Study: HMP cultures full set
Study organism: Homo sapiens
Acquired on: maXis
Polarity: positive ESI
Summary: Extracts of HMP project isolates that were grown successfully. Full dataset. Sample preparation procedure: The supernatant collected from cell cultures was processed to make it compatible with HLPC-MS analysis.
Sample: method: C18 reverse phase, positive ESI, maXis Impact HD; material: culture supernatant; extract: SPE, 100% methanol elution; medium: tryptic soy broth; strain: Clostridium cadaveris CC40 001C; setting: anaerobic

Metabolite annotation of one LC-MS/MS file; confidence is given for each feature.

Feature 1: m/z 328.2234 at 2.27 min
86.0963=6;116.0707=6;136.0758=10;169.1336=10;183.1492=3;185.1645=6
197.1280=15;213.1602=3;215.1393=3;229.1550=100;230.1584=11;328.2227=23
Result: Likely formula C16H29N3O4 ([M+H]+, ion C16H30N3O4+). Class: Carboxylic acids and derivatives. Estimated probability 0.97.
Annotated peaks: 86.0963 C5H12N+; 116.0707 C5H10NO2+; 136.0758 C8H10NO+; 169.1336 C9H17N2O+; 185.1645 C10H21N2O+; 197.1280 C10H17N2O2+; 229.1550 C11H21N2O3+; 328.2227 C16H30N3O4+ (precursor)
Chance of each structure for C16H29N3O4 [M+H]+: Diprotin B, CC(C)CC(NC(=O)C1CCCN1C(=O)C(N)C(C)C)C(=O)O: 0.50; CCC(C)C(NC(=O)C1CCCN1C(=O)C(N)C(C)C)C(=O)O: 0.31; not listed: 0.19

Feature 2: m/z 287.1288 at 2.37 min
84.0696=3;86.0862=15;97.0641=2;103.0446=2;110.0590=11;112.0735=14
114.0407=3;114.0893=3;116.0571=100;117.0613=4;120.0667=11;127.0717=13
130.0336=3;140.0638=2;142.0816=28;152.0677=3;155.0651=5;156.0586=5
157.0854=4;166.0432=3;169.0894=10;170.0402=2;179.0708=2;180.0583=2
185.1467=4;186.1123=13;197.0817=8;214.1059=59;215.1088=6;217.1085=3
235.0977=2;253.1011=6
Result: Not annotated.

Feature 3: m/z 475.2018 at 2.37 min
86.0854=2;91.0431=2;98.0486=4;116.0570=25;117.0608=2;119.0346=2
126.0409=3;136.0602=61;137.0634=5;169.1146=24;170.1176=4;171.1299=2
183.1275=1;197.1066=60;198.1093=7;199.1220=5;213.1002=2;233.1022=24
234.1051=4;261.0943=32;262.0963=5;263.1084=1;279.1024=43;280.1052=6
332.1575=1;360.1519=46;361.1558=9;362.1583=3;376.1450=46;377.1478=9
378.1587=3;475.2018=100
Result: No annotation.

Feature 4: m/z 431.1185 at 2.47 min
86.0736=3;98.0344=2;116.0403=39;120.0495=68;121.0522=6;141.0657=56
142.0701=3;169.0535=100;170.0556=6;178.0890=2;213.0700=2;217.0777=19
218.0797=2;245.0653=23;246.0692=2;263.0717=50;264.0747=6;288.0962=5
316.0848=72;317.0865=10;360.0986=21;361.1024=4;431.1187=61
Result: Unknown.

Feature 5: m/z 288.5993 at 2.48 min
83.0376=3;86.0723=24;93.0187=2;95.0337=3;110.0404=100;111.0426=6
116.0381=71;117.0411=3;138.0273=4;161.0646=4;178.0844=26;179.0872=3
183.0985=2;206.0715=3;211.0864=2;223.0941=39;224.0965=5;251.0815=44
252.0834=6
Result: No annotation.

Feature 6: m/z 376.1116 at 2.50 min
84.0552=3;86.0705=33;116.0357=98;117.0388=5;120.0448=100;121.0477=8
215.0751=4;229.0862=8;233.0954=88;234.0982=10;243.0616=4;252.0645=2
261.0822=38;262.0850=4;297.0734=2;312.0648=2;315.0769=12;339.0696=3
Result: No annotation.

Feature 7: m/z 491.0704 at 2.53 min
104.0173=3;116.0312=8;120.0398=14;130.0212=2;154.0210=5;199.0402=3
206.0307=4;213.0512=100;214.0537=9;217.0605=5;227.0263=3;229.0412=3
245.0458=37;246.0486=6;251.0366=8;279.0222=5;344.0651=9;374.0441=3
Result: Unassigned.

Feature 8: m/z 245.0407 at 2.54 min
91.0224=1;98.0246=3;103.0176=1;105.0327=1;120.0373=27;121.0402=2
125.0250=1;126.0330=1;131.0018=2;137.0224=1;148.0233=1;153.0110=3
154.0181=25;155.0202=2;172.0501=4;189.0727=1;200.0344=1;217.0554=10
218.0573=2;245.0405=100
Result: No annotation.

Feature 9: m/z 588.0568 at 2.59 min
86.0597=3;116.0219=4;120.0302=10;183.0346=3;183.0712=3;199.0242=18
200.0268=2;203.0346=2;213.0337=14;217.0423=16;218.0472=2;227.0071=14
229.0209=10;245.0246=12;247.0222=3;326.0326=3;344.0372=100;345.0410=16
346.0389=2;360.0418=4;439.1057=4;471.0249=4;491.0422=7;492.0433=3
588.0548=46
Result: Unassigned.

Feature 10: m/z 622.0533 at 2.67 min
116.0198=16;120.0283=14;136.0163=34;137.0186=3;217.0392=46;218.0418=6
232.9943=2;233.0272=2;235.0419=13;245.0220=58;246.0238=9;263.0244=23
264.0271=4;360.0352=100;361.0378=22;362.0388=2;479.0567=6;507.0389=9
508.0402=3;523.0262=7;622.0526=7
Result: Unknown.

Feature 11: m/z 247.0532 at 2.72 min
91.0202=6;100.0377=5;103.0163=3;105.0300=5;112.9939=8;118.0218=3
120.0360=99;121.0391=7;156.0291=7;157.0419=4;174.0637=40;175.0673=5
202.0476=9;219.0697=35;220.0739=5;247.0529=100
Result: No annotation.

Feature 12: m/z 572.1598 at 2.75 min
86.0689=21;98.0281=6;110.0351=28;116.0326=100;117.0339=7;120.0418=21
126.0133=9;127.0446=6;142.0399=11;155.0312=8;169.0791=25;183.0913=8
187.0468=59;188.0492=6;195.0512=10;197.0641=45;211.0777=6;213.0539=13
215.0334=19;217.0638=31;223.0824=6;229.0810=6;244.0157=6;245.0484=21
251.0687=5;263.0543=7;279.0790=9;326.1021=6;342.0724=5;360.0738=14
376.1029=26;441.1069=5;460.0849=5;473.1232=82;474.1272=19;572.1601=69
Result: No annotation.

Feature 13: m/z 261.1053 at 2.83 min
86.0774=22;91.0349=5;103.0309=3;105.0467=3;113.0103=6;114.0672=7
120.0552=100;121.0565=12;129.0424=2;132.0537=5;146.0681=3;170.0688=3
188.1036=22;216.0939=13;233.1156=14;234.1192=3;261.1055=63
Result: Unassigned.

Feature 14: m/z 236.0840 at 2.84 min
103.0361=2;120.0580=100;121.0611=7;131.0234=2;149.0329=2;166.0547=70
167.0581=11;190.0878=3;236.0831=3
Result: Not annotated.

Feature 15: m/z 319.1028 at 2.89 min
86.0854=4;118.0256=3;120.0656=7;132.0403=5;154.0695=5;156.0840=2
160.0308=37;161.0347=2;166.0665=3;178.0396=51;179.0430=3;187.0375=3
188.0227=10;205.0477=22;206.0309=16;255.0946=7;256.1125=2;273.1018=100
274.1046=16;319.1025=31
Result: Unassigned.

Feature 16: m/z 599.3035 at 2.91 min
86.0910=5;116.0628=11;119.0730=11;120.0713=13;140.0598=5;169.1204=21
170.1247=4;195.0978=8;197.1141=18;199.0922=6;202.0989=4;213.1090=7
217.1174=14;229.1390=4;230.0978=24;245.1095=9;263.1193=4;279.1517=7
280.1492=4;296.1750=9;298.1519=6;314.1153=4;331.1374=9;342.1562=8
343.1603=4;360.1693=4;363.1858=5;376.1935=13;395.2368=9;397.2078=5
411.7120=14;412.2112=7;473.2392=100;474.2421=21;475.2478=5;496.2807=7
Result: No annotation.

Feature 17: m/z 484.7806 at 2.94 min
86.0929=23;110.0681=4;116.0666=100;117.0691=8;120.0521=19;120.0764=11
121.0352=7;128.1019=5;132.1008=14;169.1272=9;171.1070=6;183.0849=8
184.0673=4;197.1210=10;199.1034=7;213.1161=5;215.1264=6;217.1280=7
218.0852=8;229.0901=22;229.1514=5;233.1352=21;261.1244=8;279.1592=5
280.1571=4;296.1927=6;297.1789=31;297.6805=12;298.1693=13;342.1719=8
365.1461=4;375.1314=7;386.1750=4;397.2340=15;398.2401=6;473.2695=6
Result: No annotation.

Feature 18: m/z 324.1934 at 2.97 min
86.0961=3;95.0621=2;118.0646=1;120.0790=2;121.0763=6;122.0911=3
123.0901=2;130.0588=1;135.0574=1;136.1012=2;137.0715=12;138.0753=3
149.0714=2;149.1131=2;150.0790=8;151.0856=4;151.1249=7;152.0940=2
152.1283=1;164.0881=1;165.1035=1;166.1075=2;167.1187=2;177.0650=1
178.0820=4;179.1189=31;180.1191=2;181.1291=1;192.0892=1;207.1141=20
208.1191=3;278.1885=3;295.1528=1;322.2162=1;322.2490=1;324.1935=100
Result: Likely formula C16H25N3O4 ([M+H]+, ion C16H26N3O4+). Estimated probability 0.96.
Annotated peaks: 86.0961 C5H12N+; 121.0763 C7H9N2+; 122.0911 C3H12N3O2+; 123.0901 C7H11N2+; 137.0715 C7H9N2O+; 149.0714 C8H9N2O+; 151.0856 C8H11N2O+; 166.1075 C6H16NO4+; 167.1187 C9H15N2O+; 177.0650 C9H9N2O2+; 178.0820 C5H12N3O4+; 179.1189 C10H15N2O+; 207.1141 C11H15N2O2+; 324.1935 C16H26N3O4+ (precursor)
